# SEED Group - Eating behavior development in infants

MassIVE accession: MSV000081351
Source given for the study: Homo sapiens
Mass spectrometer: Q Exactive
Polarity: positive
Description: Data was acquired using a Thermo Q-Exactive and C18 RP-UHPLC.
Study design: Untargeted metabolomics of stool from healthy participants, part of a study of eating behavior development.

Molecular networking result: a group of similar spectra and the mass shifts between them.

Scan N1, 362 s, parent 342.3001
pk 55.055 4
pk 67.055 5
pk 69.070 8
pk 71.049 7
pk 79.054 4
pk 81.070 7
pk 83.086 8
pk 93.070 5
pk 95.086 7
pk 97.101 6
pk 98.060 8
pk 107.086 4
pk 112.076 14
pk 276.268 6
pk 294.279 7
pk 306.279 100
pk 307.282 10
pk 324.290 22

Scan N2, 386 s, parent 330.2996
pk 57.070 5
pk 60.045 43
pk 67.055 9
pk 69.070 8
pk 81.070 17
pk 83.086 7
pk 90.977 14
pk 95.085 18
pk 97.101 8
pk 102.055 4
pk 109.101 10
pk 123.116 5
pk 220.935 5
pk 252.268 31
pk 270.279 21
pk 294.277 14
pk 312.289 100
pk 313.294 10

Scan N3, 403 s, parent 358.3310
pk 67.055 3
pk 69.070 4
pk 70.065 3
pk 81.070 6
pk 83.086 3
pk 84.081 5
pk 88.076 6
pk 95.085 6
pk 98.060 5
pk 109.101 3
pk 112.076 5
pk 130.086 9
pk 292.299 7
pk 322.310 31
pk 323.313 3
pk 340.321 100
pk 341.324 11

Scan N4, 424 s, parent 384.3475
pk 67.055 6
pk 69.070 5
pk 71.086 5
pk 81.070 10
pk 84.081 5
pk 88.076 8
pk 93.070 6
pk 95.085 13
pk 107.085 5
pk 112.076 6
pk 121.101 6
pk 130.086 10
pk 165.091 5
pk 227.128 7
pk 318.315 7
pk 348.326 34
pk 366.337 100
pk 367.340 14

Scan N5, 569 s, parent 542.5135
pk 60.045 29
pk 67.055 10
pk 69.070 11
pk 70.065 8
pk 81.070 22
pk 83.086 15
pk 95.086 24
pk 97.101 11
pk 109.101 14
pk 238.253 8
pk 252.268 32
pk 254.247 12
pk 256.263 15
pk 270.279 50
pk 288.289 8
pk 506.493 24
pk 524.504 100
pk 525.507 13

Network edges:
N5 - N2: 212.214 (+C14H28O)
N3 - N2: 28.031 (+C2H4)
N4 - N3: 26.016 (+C2H2)
N3 - N1: 16.031 (+CH4)

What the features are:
N2: C19H40NO3+; most likely C19H39NO3 as [M+H]+. No structure assigned.
N5: Assigned ions: 524.504 C33H66NO3+, 270.279 C17H36NO+, 252.268 C17H34N+. C33H68NO4+; most likely C33H67NO4 as [M+H]+. No structure assigned. Confidence 0.97.
N3: C21H44NO3+; most likely C21H43NO3 as [M+H]+. No structure assigned.
N4: Fragments: 366.337 C23H44NO2+, 348.326 C23H42NO+, 95.085 C7H11+. C23H46NO3+; most likely C23H45NO3 as [M+H]+. No structure assigned. Confidence 0.92.
N1: C20H40NO3+; most likely C20H39NO3 as [M+H]+. No structure assigned. Confidence 0.91.
